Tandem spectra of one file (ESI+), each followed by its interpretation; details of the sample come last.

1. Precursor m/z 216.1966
top, > 70 %	55.055 [C4H7+] 69.071 [C5H9+] 83.086 [C6H11+] 163.147 [C12H19+ (loss of 2 H2O + NH3)]
high, 30–70 %	79.054 [C6H7+] 81.070 [C6H9+] 95.087 [C7H11+] 97.065 [C6H9O+] 97.102 [C7H13+] 107.086 [C8H11+]
-> Ion formula C12H26NO2+; adduct and structure open. It comes off at 4.5 min.

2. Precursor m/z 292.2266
top, > 70 %	79.056 [C6H7+] 81.072 91.055 [C7H7+] 95.086 [C7H11+]
high, 30–70 %	67.056 105.070 [C8H9+] 119.089 131.086 [C10H11+] 231.901 257.191 [C18H25O+ (loss of H2O + NH3)]
-> Ion formula C18H30NO2+; adduct and structure open. It comes off at 4.6 min.

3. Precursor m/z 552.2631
top, > 70 %	69.034 [C4H5O+] 155.070 [C8H11O3+] 259.118 [C12H19O6+] 345.157 [C16H25O8+]
high, 30–70 %	173.081 [C8H13O4+] 341.128 449.198 [C20H33O11+] 535.234 [C24H39O13+ (loss of NH3)]
mid, 10–30 %	241.108 [C12H17O5+] 363.158
-> Ion formula C24H42NO13+; adduct and structure open. Likely class: Carboxylic acids and derivatives. It comes off at 4.6 min.

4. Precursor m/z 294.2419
top, > 70 %	93.070 [C7H9+]
high, 30–70 %	79.054 [C6H7+] 81.070 [C6H9+] 91.055 [C7H7+] 107.087 [C8H11+] 133.098 135.116 [C10H15+] 145.101 [C11H13+] 147.115 259.204 [C18H27O+ (loss of H2O + NH3)]
-> Ion formula C18H32NO2+; adduct and structure open. It comes off at 4.7 min.

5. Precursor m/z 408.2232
top, > 70 %	69.035 [C4H5O+] 83.050 [C5H7O+]
high, 30–70 %	87.045 [C4H7O2+] 101.060 [C5H9O2+] 119.071 [C5H11O3+] 169.086 [C9H13O3+] 201.115 273.130 305.158 [C14H25O7+] 391.209
-> Ion formula C18H34NO9+; adduct and structure open. Likely class: Carboxylic acids and derivatives. It comes off at 4.7 min.

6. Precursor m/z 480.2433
top, > 70 %	69.035 [C4H5O+] 155.071 [C8H11O3+]
high, 30–70 %	173.081 [C8H13O4+] 259.116 [C12H19O6+] 291.147 345.160 377.178 [C17H29O9+]
mid, 10–30 %	87.044 [C4H7O2+] 205.108 [C9H17O5+] 241.109 [C12H17O5+]
-> Ion formula C21H38NO11+; adduct and structure open. It comes off at 4.7 min.

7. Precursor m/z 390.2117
top, > 70 %	373.188 [C18H29O8+ (loss of NH3)]
high, 30–70 %	173.079
mid, 10–30 %	101.057 111.045 [C6H7O2+] 129.056 [C6H9O3+] 155.067 227.130
low, ≤ 10 %	83.046 133.066 [C9H9O+] 245.141
-> Likely formula C18H28O8 ([M+NH4]+, ion C18H32NO8+). Likely class: Carboxylic acids and derivatives. It comes off at 4.7 min.
Structure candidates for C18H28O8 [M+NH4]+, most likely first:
11% O=C1CCCCC(=O)OCCOC(=O)CCCCC(=O)OCCCCO1 (in silico)
89% none of these

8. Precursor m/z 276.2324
top, > 70 %	81.070 [C6H9+] 93.071 [C7H9+]
high, 30–70 %	79.055 [C6H7+] 91.057 105.071 [C8H9+] 119.085 [C9H11+] 135.117 [C10H15+] 147.116 [C11H15+] 161.132 [C12H17+] 259.206 [C18H27O+ (loss of NH3)]
-> Ion formula C18H30NO+; adduct and structure open. It comes off at 4.7 min.

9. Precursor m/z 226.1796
top, > 70 %	81.070 [C6H9+] 95.085 [C7H11+]
high, 30–70 %	67.055 [C5H7+] 79.054 [C6H7+] 91.055 [C7H7+] 93.070 [C7H9+] 107.086 [C8H11+] 121.100 [C9H13+]
mid, 10–30 %	77.039 [C6H5+] 173.132 [C13H17+ (loss of 2 H2O + NH3)]
-> Ion formula C13H24NO2+; adduct and structure open. It comes off at 4.8 min.

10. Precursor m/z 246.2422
top, > 70 %	246.242 [C14H32NO2+ precursor]
mid, 10–30 %	88.076 228.232 [C14H30NO+ (loss of H2O)]
low, ≤ 10 %	43.057 57.071 [C4H9+] 70.066 72.938 102.090 106.086 202.219
-> Ion formula C14H32NO2+; adduct and structure open. It comes off at 4.8 min.

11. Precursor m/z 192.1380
top, > 70 %	91.054 [C7H7+] 119.048
mid, 10–30 %	65.039 [C5H5+] 192.134
low, ≤ 10 %	72.045 [C3H6NO+] 101.950
-> Ion formula C12H18NO+; adduct and structure open. Likely class: Benzene and substituted derivatives. It comes off at 4.9 min.

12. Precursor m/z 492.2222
top, > 70 %	193.086 [C11H13O3+]
high, 30–70 %	161.061 [C10H9O2+] 291.102
mid, 10–30 %	131.046 133.066 [C9H9O+] 163.076 [C10H11O2+] 179.066 199.076 [C13H11O2+] 351.119 383.160
-> Likely formula C25H30O9 ([M+NH4]+, ion C25H34NO9+). Likely class: Phenols. It comes off at 5.0 min.
Structure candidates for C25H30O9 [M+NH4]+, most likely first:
9% COCC=Cc1ccc(OC(COC(C)=O)C(OC(C)=O)c2ccc(O)c(OC)c2)c(OC)c1 (in silico)
8% COc1cc(C(OC)C(COC(C)=O)Oc2ccc(C=CCOC(C)=O)cc2OC)ccc1O (in silico)
83% none of these

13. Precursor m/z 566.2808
top, > 70 %	155.069 [C8H11O3+]
high, 30–70 %	69.035 291.144 [C13H23O7+] 463.217 [C21H35O11+]
mid, 10–30 %	173.080 [C8H13O4+] 205.104 241.111 259.115 377.183 [C17H29O9+] 549.255 [C25H41O13+ (loss of NH3)]
-> Ion formula C25H44NO13+; adduct and structure open. It comes off at 5.1 min.

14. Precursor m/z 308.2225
top, > 70 %	273.184 [C18H25O2+ (loss of H2O + NH3)] 291.193 [C18H27O3+ (loss of NH3)]
high, 30–70 %	79.057 105.068 121.063 123.081 [C8H11O+] 131.086 [C10H11+] 139.073 147.114 290.210 [C18H28NO2+ (loss of H2O)]
-> Ion formula C18H30NO3+; adduct and structure open. It comes off at 5.1 min.

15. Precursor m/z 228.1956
top, > 70 %	95.086 [C7H11+]
high, 30–70 %	55.056 67.056 [C5H7+] 81.071 [C6H9+] 109.101 [C8H13+]
mid, 10–30 %	69.071 [C5H9+] 79.055 [C6H7+] 83.086 [C6H11+] 93.071 [C7H9+] 175.147 [C13H19+ (loss of 2 H2O + NH3)]
-> Ion formula C13H26NO2+; adduct and structure open. It comes off at 5.1 min.

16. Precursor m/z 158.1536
top, > 70 %	158.154 [C9H20NO+ precursor]
high, 30–70 %	102.092 [C5H12NO+ (loss of C4H8)]
mid, 10–30 %	41.041 46.030 [CH4NO+] 46.034 57.070 [C4H9+]
low, ≤ 10 %	41.048 55.059 115.058 143.074
-> Likely formula C9H19NO ([M+H]+, ion C9H20NO+). It comes off at 5.2 min.

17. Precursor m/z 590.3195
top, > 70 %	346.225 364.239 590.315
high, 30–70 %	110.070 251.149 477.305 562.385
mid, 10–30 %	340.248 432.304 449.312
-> No annotation. It comes off at 5.2 min.

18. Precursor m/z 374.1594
top, > 70 %	121.065 [C8H9O+] 145.065 [C10H9O+] 207.065 [C11H11O4+] 269.996 339.216
high, 30–70 %	117.074 155.069 [C8H11O3+] 158.151 171.080 [C12H11O+] 358.077
-> Ion formula C20H24NO6+; adduct and structure open. It comes off at 5.2 min.

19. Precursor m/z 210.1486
top, > 70 %	81.035 [C5H5O+]
high, 30–70 %	77.038 [C6H5+] 79.055 [C6H7+] 81.069 [C6H9+] 91.055 [C7H7+] 93.070 [C7H9+] 95.048 [C6H7O+] 105.069 [C8H9+] 142.069
mid, 10–30 %	115.052
-> Ion formula C12H20NO2+; adduct and structure open. It comes off at 5.2 min.

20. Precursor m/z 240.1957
top, > 70 %	81.071 [C6H9+] 95.086 [C7H11+]
high, 30–70 %	67.055 [C5H7+] 79.055 [C6H7+] 93.070 [C7H9+] 107.085 [C8H11+] 121.100 [C9H13+]
mid, 10–30 %	91.053 [C7H7+] 109.102 [C8H13+] 135.118 [C10H15+]
-> Ion formula C14H26NO2+; adduct and structure open. It comes off at 5.3 min.

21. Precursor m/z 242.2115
top, > 70 %	95.085 [C7H11+]
high, 30–70 %	67.055 [C5H7+] 81.070 [C6H9+] 83.086 [C6H11+] 109.101 [C8H13+] 189.162 [C14H21+ (loss of 2 H2O + NH3)] 225.185 [C14H25O2+ (loss of NH3)]
mid, 10–30 %	55.056 [C4H7+] 97.102 [C7H13+] 123.117 [C9H15+]
-> Ion formula C14H28NO2+; adduct and structure open. It comes off at 5.3 min.

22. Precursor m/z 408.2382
top, > 70 %	133.064 [C9H9O+] 181.085 [C10H13O3+]
high, 30–70 %	107.050 [C7H7O+]
mid, 10–30 %	91.059 105.070 [C8H9+] 121.062 391.206
low, ≤ 10 %	79.054 [C6H7+] 117.070 [C9H9+] 223.137
-> Likely formula C22H30O6 ([M+NH4]+, ion C22H34NO6+). It comes off at 5.3 min.

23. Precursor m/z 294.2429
top, > 70 %	277.214 [C18H29O2+ (loss of NH3)] 294.243 [C18H32NO2+ precursor]
high, 30–70 %	67.056 [C5H7+] 79.055 [C6H7+] 81.070 [C6H9+] 91.055 [C7H7+] 93.070 [C7H9+] 95.086 [C7H11+] 107.085 [C8H11+] 133.101 [C10H13+]
-> Ion formula C18H32NO2+; adduct and structure open. It comes off at 5.3 min.

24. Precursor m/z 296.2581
top, > 70 %	279.234 [C18H31O2+ (loss of NH3)]
high, 30–70 %	67.056 81.071 [C6H9+] 93.071 [C7H9+] 95.086 [C7H11+] 109.102 [C8H13+]
mid, 10–30 %	79.056 107.086 [C8H11+] 121.103 [C9H13+] 261.230
-> Ion formula C18H34NO2+; adduct and structure open. It comes off at 5.3 min.

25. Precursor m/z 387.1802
top, > 70 %	105.070 [C8H9+]
mid, 10–30 %	93.070 [C7H9+] 121.065 [C8H9O+]
low, ≤ 10 %	69.035 [C4H5O+] 77.040 [C6H5+] 79.055 [C6H7+] 83.050 103.054 [C8H7+] 119.049 129.055
-> Likely formula C22H26O6 ([M+H]+, ion C22H27O6+). It comes off at 5.4 min.
Structure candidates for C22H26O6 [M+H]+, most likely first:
51% Cc1ccc(C2OC3COC(c4ccc(C)cc4)OC3C(C(O)CO)O2)cc1
5% Cc1ccc(C2OCC(C3OC(c4ccc(C)cc4)OC3C(O)CO)O2)cc1
4% Cc1ccc(C2OCC(C(O)C(O)C3COC(c4ccc(C)cc4)O3)O2)cc1
40% none of these

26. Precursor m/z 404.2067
top, > 70 %	105.070 [C8H9+]
high, 30–70 %	121.065 [C8H9O+]
mid, 10–30 %	93.071 [C7H9+] 387.179 [C22H27O6+ (loss of NH3)]
low, ≤ 10 %	69.035 83.050 111.044 129.054 [C6H9O3+] 147.065 [C6H11O4+] 267.121 [C14H19O5+]
-> Ion formula C22H30NO6+; adduct and structure open. It comes off at 5.4 min.

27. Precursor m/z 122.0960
top, > 70 %	122.096 [C8H12N+ precursor]
high, 30–70 %	79.056 [C6H7+ (loss of C2H5N)]
mid, 10–30 %	77.039 [C6H5+ (loss of C2H7N)] 106.065 [C7H8N+ (loss of CH4)] 107.074
low, ≤ 10 %	53.041 65.040 [C5H5+ (loss of C3H7N)] 80.055 92.053 120.083
-> Likely formula C8H11N ([M+H]+, ion C8H12N+). Likely class: Pyridines and derivatives. It comes off at 5.5 min.
Structure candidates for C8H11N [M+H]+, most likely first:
34% 2,4,6-Trimethylpyridine, Cc1cc(C)nc(C)c1
6% 2,3,6-trimethylpyridine, Cc1ccc(C)c(C)n1
60% none of these

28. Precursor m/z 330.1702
top, > 70 %	133.066 [C9H9O+] 163.076 [C10H11O2+]
high, 30–70 %	105.070 107.049 [C7H7O+] 121.065 [C8H9O+] 189.091 [C12H13O2+]
mid, 10–30 %	91.055 [C7H7+] 131.049 207.101 330.169 [C19H24NO4+ precursor]
-> Tentative: 2,2`-{Methylenebis[(4,1-phenylene)oxymethylene]}bis(oxirane) (C19H20O4, [M+NH4]+), c1cc(Cc2ccc(OCC3CO3)cc2)ccc1OCC1CO1, or a close isomer. It comes off at 5.6 min.

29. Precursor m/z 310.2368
top, > 70 %	275.200 [C18H27O2+ (loss of H2O + NH3)] 293.214 [C18H29O3+ (loss of NH3)]
high, 30–70 %	81.070 [C6H9+] 95.050 [C6H7O+] 95.086 [C7H11+] 111.045 [C6H7O2+] 137.095 [C9H13O+] 151.113 [C10H15O+] 163.116 292.229 [C18H30NO2+ (loss of H2O)]
-> Ion formula C18H32NO3+; adduct and structure open. It comes off at 5.6 min.

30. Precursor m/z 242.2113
top, > 70 %	67.056 81.071 [C6H9+] 95.084 [C7H11+]
high, 30–70 %	79.055 [C6H7+] 109.107
mid, 10–30 %	55.055 [C4H7+] 85.067 91.053 [C7H7+] 107.088 189.162
-> Ion formula C14H28NO2+; adduct and structure open. It comes off at 5.6 min.

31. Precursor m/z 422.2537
top, > 70 %	107.050 [C7H7O+] 181.085 [C10H13O3+]
mid, 10–30 %	405.227 [C23H33O6+ (loss of NH3)]
low, ≤ 10 %	75.047 77.038 119.083 127.074 163.079 237.143
-> Likely formula C23H32O6 ([M+NH4]+, ion C23H36NO6+). It comes off at 5.6 min.

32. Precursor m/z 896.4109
top, > 70 %	896.407 [C40H66NO21+ precursor]
mid, 10–30 %	155.070 [C8H11O3+] 241.107 [C12H17O5+] 259.122 327.145 [C16H23O7+] 345.162 [C27H21+] 517.233 [C24H37O12+] 793.344 [C36H57O19+]
low, ≤ 10 %	449.204 [C20H33O11+] 499.221 [C24H35O11+]
-> Ion formula C40H66NO21+; adduct and structure open. It comes off at 5.7 min.

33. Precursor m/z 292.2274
top, > 70 %	292.228 [C18H30NO2+ precursor]
high, 30–70 %	275.202 [C18H27O2+ (loss of NH3)]
mid, 10–30 %	67.054 [C5H7+] 81.032 105.069 [C8H9+] 131.084 133.100 [C10H13+] 159.116 [C12H15+] 165.129 239.190
-> Ion formula C18H30NO2+; adduct and structure open. It comes off at 5.7 min.
Structure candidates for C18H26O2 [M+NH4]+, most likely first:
30% Nandrolone, CC12CCC3C4CCC(=O)C=C4CCC3C1CCC2O
70% none of these

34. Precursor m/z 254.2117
top, > 70 %	67.056 81.070 [C6H9+] 95.085 [C7H11+]
high, 30–70 %	55.056 69.071 [C5H9+] 79.055 [C6H7+] 91.056 [C7H7+] 93.071 [C7H9+] 109.101 [C8H13+] 121.102 [C9H13+]
-> Ion formula C15H28NO2+; adduct and structure open. It comes off at 5.7 min.

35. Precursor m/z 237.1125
top, > 70 %	163.038 [C9H7O3+ (loss of C4H10O)]
high, 30–70 %	77.039 [C6H5+] 135.044 [C8H7O2+] 149.022
mid, 10–30 %	65.041 67.055 [C5H7+] 79.055 [C6H7+] 81.070 [C6H9+] 105.031 133.030
-> Likely formula C13H16O4 ([M+H]+, ion C13H17O4+). Likely class: Benzene and substituted derivatives. It comes off at 5.7 min.
Structure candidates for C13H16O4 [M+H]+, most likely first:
34% Butyl methyl phthalate, CCCCOC(=O)c1ccccc1C(=O)OC
66% none of these

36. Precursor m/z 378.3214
top, > 70 %	378.320 [C20H44NO5+ precursor]
high, 30–70 %	286.273 [C17H36NO2+ (loss of C3H8O3)]
mid, 10–30 %	132.102 [C6H14NO2+]
low, ≤ 10 %	45.037 72.082 118.087 148.098 206.138 210.139 360.311 [C20H42NO4+ (loss of H2O)]
-> Ion formula C20H44NO5+; adduct and structure open. It comes off at 5.8 min.
Structure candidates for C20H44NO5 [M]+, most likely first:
20% CCCCCCCCCCCC[N+](CCO)(CC(O)CO)CC(O)CO (in silico)
80% none of these

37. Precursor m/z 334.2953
top, > 70 %	334.296 [C18H40NO4+ precursor]
high, 30–70 %	242.248 [C15H32NO+ (loss of C3H8O3)]
mid, 10–30 %	88.077 [C4H10NO+] 286.275 [C17H36NO2+ (loss of CH4O2)]
low, ≤ 10 %	45.037 86.062 104.072 132.102 [C6H14NO2+] 162.113 [C7H16NO3+] 166.108 [C6H16NO4+]
-> Likely formula C18H39NO4 ([M+H]+, ion C18H40NO4+). Likely class: Organonitrogen compounds. It comes off at 5.8 min.
Structure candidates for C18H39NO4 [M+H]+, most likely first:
12% CCCCCCCCCCCC[N+]([O-])(CCO)CCOCCO (in silico)
11% 3-[2,3-dihydroxypropyl(dodecyl)amino]propane-1,2-diol, CCCCCCCCCCCCN(CC(O)CO)CC(O)CO
77% none of these

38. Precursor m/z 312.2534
top, > 70 %	277.219 [C18H29O2+ (loss of H2O + NH3)]
high, 30–70 %	67.055 [C5H7+] 79.056 91.056
mid, 10–30 %	81.071 [C6H9+] 147.116 [C11H15+] 149.132 [C11H17+] 151.111 [C10H15O+] 168.135 294.244 [C18H32NO2+ (loss of H2O)]
-> Ion formula C18H34NO3+; adduct and structure open. It comes off at 5.9 min.

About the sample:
Source given for the study: unidentified soil organisms
Mass spectrometer: TripleTOF 5600
Material: soil
Method: positive mode, TripleTOF 5600
Project: Nitrogen deposition soil samples
